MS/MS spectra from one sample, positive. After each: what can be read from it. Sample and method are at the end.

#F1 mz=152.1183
152.118(100.0) (C8H14N3+ precursor),
125.107(20.3) (C7H13N2+),
97.076(13.3) (C5H9N2+),
82.066(9.2) (C5H8N+),
83.061(8.7) (C4H7N2+),
135.092(8.5) (C8H11N2+),
111.092(7.0) (C6H11N2+),
109.076(6.3) (C6H9N2+),
56.050(6.2) (C3H6N+),
70.066(6.0) (C4H8N+),
58.066(4.3) (C3H8N+),
96.081(3.4) (C6H10N+),
71.061(3.4) (C3H7N2+),
95.061(3.3) (C5H7N2+),
108.081(3.3) (C7H10N+),
84.081(3.3) (C5H10N+),
124.087(3.1) (C6H10N3+),
110.071(3.0) (C5H8N3+),
125.072(2.9),
134.071(2.5),
107.061(2.4) (C6H7N2+),
94.066(2.4) (C6H8N+),
68.050(2.4) (C4H6N+),
55.055(2.3) (C4H7+),
72.081(1.9) (C4H10N+),
123.092(1.8) (C7H11N2+),
81.045(1.8) (C4H5N2+),
80.050(1.7) (C5H6N+)
Annotation: Ion formula C8H14N3+; adduct and structure open. RT = 19 s

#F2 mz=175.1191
84.081(100.0) (C5H10N+),
70.066(63.8) (C4H8N+),
130.087(56.8),
60.056(32.8),
116.071(30.4) (C5H10NO2+ from *CCCC(N)C(=O)O),
175.119(27.7) (C6H15N4O2+ precursor),
130.123(14.7),
130.098(11.6) (C5H12N3O+),
158.093(8.2) (C6H12N3O2+),
72.081(4.0) (C4H10N+),
112.087(3.9)
Annotation: Best structure, with high confidence: Arginine, NC(N)=NCCCC(N)C(=O)O (C6H14N4O2, [M+H]+). RT = 49 s.
Possible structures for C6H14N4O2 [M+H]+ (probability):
- Arginine, NC(N)=NCCCC(N)C(=O)O 0.92
- none of these 0.08

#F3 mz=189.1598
84.081(100.0) (C5H10N+),
130.086(60.7) (C6H12NO2+),
60.081(35.0) (C3H10N+),
189.160(28.5) (C9H21N2O2+ precursor),
144.138(3.8)
Annotation: Ion formula C9H21N2O2+; adduct and structure open. Class: Carboxylic acids and derivatives. RT = 50 s

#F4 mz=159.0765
70.066(100.0) (C4H8N+),
113.071(60.6) (C5H9N2O+),
159.076(15.4) (C6H11N2O3+ precursor),
114.055(14.0) (C5H8NO2+),
115.087(5.7) (C5H11N2O+)
Annotation: Ion C6H11N2O3+, likely [M+H]+ of C6H10N2O3; structure open. RT = 57 s.
Possible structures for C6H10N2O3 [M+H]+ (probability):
- NC(CCCN=C=O)C(=O)O (in silico) 0.09
- 2-oxo-1,3-diazepane-4-carboxylic acid, O=C1NCCCC(C(=O)O)N1 0.07
- none of these 0.84

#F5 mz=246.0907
143.027(100.0) (C5H7N2OS+),
125.017(52.6) (C5H5N2S+),
202.101(51.9) (C8H16N3OS+),
60.081(40.9) (C3H10N+),
67.042(26.2),
246.091(12.9) (C9H16N3O3S+ precursor),
184.091(6.8) (C8H14N3S+),
102.092(6.0) (C5H12NO+)
Annotation: Ion formula C9H16N3O3S+; adduct and structure open. Class: Carboxylic acids and derivatives. RT = 59 s

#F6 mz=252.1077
106.050(100.0) (C3H8NO3+),
85.029(80.9) (C4H5O2+),
130.050(48.0) (C5H8NO3+),
165.009(44.1),
60.045(43.8) (C2H6NO+),
71.050(37.6) (C4H7O+),
178.041(33.6),
102.055(29.4) (C4H8NO2+),
84.045(24.9) (C4H6NO+),
149.014(23.8),
148.060(21.9) (C5H10NO4+),
88.040(21.1) (C3H6NO2+),
104.107(20.3) (C5H14NO+),
216.087(17.1) (C9H14NO5+),
118.050(14.8) (C4H8NO3+),
129.055(13.2) (C6H9O3+),
172.061(12.8) (C7H10NO4+),
208.087(12.1),
192.056(12.0),
188.092(9.9) (C8H14NO4+),
72.045(9.8) (C3H6NO+),
218.947(9.2),
75.045(9.0) (C3H7O2+),
57.034(8.0) (C3H5O+),
234.097(7.8) (C9H16NO6+),
145.073(7.3),
74.060(6.3) (C3H8NO+),
126.055(5.8) (C6H8NO2+)
Annotation: Ion C9H18NO7+, likely [M+H]+ of C9H17NO7; structure open. RT = 59 s.
Possible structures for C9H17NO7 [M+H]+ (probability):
- CC1OC(NC(CO)C(=O)O)C(O)C(O)C1O 0.38
- CC1OC(OCC(N)C(=O)O)C(O)C(O)C1O 0.13
- none of these 0.49

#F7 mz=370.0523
158.044(100.0),
120.966(50.3),
119.011(39.7) (C5H4NaO2+),
136.062(19.8),
250.094(18.8),
234.998(13.2),
97.029(11.1) (C5H5O2+),
370.049(6.7),
220.131(5.5)
Annotation: C10H14N5O7P, seen as [M+Na]+. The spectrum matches adenosine 5'-monophosphate, Nc1ncnc2c1ncn2C1OC(COP(=O)(O)O)C(O)C1O (MSI level 2). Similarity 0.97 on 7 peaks. RT = 61 s

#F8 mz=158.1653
72.081(100.0) (C4H10N+),
84.081(67.3) (C5H10N+),
89.108(57.0) (C4H13N2+),
70.066(56.8) (C4H8N+),
98.097(15.1) (C6H12N+),
148.977(13.9),
113.060(10.8),
58.066(10.6) (C3H8N+),
115.123(7.7) (C6H15N2+),
128.951(6.2),
86.097(4.8) (C5H12N+),
130.967(3.8),
71.930(3.6),
158.165(3.4) (C8H20N3+ precursor),
146.961(3.3)
Annotation: Ion C8H20N3+, likely [M+H]+ of C8H19N3; structure open. Class: Organonitrogen compounds. RT = 67 s.
Possible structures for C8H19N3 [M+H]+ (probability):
- NCC=CCNCCCCN (in silico) 0.15
- CNCCCNCC=CCN (in silico) 0.03
- none of these 0.82

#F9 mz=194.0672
176.057(100.0) (C7H6N5O+),
194.067(87.9) (C7H8N5O2+ precursor),
108.056(26.3) (C5H6N3+),
135.044(12.1),
106.040(9.9) (C5H4N3+),
188.925(7.5),
58.066(4.6),
124.051(4.0) (C5H6N3O+),
165.065(3.8)
Annotation: Ion formula C7H8N5O2+; adduct and structure open. Class: Pteridines and derivatives. RT = 71 s

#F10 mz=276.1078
138.055(100.0) (C7H8NO2+),
126.055(29.6) (C6H8NO2+),
144.066(25.6) (C6H10NO3+),
84.045(22.6) (C4H6NO+),
98.061(8.7) (C5H8NO+),
168.066(8.6) (C8H10NO3+),
96.045(8.6) (C5H6NO+),
244.074(5.9),
186.077(5.1) (C8H12NO4+),
109.029(3.9),
60.081(3.1),
97.029(3.0),
141.012(3.0)
Annotation: Ion formula C11H18NO7+; adduct and structure open. Class: Organooxygen compounds. RT = 72 s

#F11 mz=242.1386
156.102(100.0) (C8H14NO2+),
59.050(43.7) (C3H7O+),
124.076(34.1) (C7H10NO+),
242.138(10.7) (C12H20NO4+ precursor),
139.075(10.3) (C8H11O2+),
216.973(9.1),
96.081(4.6) (C6H10N+),
113.964(4.4),
131.974(3.6),
182.117(3.2)
Annotation: Ion formula C12H20NO4+; adduct and structure open. RT = 76 s

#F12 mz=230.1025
184.097(100.0) (C9H14NO3+),
230.102(26.5) (C10H16NO5+ precursor),
72.081(13.5) (C4H10N+),
127.033(9.4),
55.055(8.1) (C4H7+),
130.050(7.0) (C5H8NO3+),
60.081(5.6) (C3H10N+),
186.106(4.2),
59.050(4.1) (C3H7O+),
85.029(3.1)
Annotation: Ion C10H16NO5+, likely [M+H]+ of C10H15NO5; structure open. Class: Carboxylic acids and derivatives. RT = 81 s.
Possible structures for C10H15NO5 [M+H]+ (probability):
- CC(C)C(C(=O)O)N1C(=O)CCC1C(=O)O (in silico) 0.16
- CC(C)C(C(=O)O)N1CC(C(=O)O)CC1=O 0.05
- none of these 0.79

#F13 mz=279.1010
104.053(100.0) (C4H10NS+),
150.058(77.1) (C5H12NO2S+ from *NC(CCSC)C(=O)O),
133.032(74.2) (C5H9O2S+ from *C(CCSC)C(=O)O),
84.045(74.0) (C4H6NO+),
56.050(28.5) (C3H6N+),
130.050(25.1) (C5H8NO3+ from *C(=O)CCC(N)C(=O)O),
168.066(14.1) (C8H10NO3+),
102.055(13.1) (C4H8NO2+ from *CCC(N)C(=O)O),
61.011(10.7) (C2H5S+),
216.069(9.3) (C9H14NO3S+),
262.075(6.0) (C10H16NO5S+),
87.027(4.0) (C4H7S+),
279.100(3.7) (C10H19N2O5S+ precursor),
122.060(3.3) (C7H8NO+)
Annotation: Putatively gamma-Glutamylmethionine (C10H18N2O5S, [M+H]+): CSCCC(NC(=O)CCC(N)C(=O)O)C(=O)O Regioisomers cannot be ruled out by MS2. RT = 85 s

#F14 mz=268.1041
136.062(100.0) (C5H6N5+),
74.097(8.3),
222.805(4.8),
244.884(3.9),
268.105(3.7) (C10H14N5O4+ precursor)
Annotation: Ion formula C10H14N5O4+; adduct and structure open. RT = 92 s.
Possible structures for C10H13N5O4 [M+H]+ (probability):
- 2-(hydroxymethyl)-5-(2-imino-1H-purin-9-yl)oxolane-3,4-diol, N=c1nc2c(c[nH]1)ncn2C1OC(CO)C(O)C1O 0.13
- Adenosine, Nc1ncnc2c1ncn2C1OC(CO)C(O)C1O 0.08
- Nc1nncc2c1ncn2C1OC(CO)C(O)C1O 0.05
- 2-(6-aminopurin-9-yl)-5-methoxyoxolane-3,4-diol, COC1OC(n2cnc3c(N)ncnc32)C(O)C1O 0.03
- none of these 0.71

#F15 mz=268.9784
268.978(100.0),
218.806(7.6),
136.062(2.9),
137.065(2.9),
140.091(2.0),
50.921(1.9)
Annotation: Unassigned. RT = 96 s

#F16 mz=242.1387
156.102(100.0) (C8H14NO2+),
59.050(44.5) (C3H7O+),
124.076(32.1) (C7H10NO+),
139.076(9.1) (C8H11O2+),
242.139(8.8) (C12H20NO4+ precursor),
96.081(5.1) (C6H10N+),
138.091(3.7)
Annotation: Ion formula C12H20NO4+; adduct and structure open. RT = 109 s

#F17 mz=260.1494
156.102(100.0) (C8H14NO2+),
59.050(54.9) (C3H7O+),
124.076(30.0) (C7H10NO+),
139.075(21.5) (C8H11O2+),
260.148(10.4) (C12H22NO5+ precursor),
96.081(10.3) (C6H10N+),
186.113(9.3) (C9H16NO3+),
58.066(9.1) (C3H8N+),
138.091(8.6) (C8H12NO+),
242.139(7.8) (C12H20NO4+),
100.076(7.2) (C5H10NO+),
225.030(6.9),
182.119(6.3) (C10H16NO2+),
144.102(5.7) (C7H14NO2+),
225.004(5.6)
Annotation: Ion formula C12H22NO5+; adduct and structure open. RT = 112 s

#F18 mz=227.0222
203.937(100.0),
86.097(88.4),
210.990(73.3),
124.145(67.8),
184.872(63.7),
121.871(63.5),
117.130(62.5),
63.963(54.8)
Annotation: No confident match or formula. RT = 124 s

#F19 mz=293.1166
118.069(100.0) (C5H12NS+),
164.074(56.3) (C6H14NO2S+),
84.045(48.5) (C4H6NO+),
70.066(35.7) (C4H8N+),
147.047(22.3) (C6H11O2S+),
130.050(14.8) (C5H8NO3+),
116.071(14.2) (C5H10NO2+),
182.081(12.1) (C9H12NO3+),
61.011(10.2) (C2H5S+),
230.085(6.2) (C10H16NO3S+),
293.116(5.3) (C11H21N2O5S+ precursor),
276.090(4.5) (C11H18NO5S+),
160.133(3.8),
102.055(3.1) (C4H8NO2+),
149.023(3.0)
Annotation: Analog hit: gamma-Glutamylmethionine | CSCCC(NC(=O)CCC(N)C(=O)O)C(=O)O | [M+H]+ | delta +14.0157 | +CH2. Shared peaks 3, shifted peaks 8. So [M+H]+ of C11H20N2O5S. Probably one more CH2 (methylated form or homolog); the site is not known. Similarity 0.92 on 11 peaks. RT = 133 s

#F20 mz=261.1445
86.097(100.0) (C5H12N+),
84.045(45.5) (C4H6NO+),
132.102(42.9) (C6H14NO2+),
198.112(14.3) (C10H16NO3+),
130.050(13.7) (C5H8NO3+),
244.118(9.4) (C11H18NO5+),
142.050(4.9) (C6H8NO3+),
261.145(4.0) (C11H21N2O5+ precursor),
86.061(3.1) (C4H8NO+)
Annotation: Neutral formula C11H20N2O5 ([M+H]+); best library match gamma-Glutamylleucine, SMILES CC(C)CC(NC(=O)CCC(N)C(=O)O)C(=O)O. Isomers are not excluded. Belongs to Organic acids and derivatives > Carboxylic acids and derivatives. RT = 145 s

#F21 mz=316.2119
102.092(100.0) (C5H12NO+),
123.117(22.6) (C9H15+),
316.212(16.5) (C16H30NO5+ precursor),
81.070(8.7) (C6H9+),
62.061(6.9) (C2H8NO+),
115.039(4.8) (C5H7O3+),
128.107(4.5) (C7H14NO+),
84.081(3.8)
Annotation: Ion C16H30NO5+, likely [M+H]+ of C16H29NO5; structure open. RT = 160 s.
Possible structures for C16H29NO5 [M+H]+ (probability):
- COC(=O)CCC(=O)OCCN1C(C)(C)CC(O)CC1(C)C 0.11
- CC1(C)CC(OC(=O)CCCC(=O)O)CC(C)(C)N1CCO (in silico) 0.03
- COC(=O)CCC(=O)OC1CC(C)(C)N(CCO)C(C)(C)C1 (in silico) 0.03
- none of these 0.83

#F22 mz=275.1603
100.113(100.0) (C6H14N+),
84.045(42.6) (C4H6NO+),
146.118(33.8) (C7H16NO2+),
212.129(10.5) (C11H18NO3+),
130.050(10.0) (C5H8NO3+),
258.135(9.2) (C12H20NO5+),
86.061(4.5) (C4H8NO+),
224.256(3.2)
Annotation: Level 3: related to the [M+H]+ ion of gamma-Glutamylleucine, CC(C)CC(NC(=O)CCC(N)C(=O)O)C(=O)O, with +CH2 (+14.0157 Da). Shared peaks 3, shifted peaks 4. Likely C12H22N2O5, observed as [M+H]+. Probably one more CH2 (methylated form or homolog); the site is not known. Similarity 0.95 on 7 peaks. RT = 237 s

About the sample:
Organism or sample type: Synechocystis sp. PCC 6803 substr. GT-T
Mass spectrometer: Q Exactive HF
Preparation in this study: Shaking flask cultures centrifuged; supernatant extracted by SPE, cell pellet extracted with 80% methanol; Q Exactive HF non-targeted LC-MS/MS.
Material: cell pellet
Setting: shaking flask culture
Extract: 80% methanol
Study: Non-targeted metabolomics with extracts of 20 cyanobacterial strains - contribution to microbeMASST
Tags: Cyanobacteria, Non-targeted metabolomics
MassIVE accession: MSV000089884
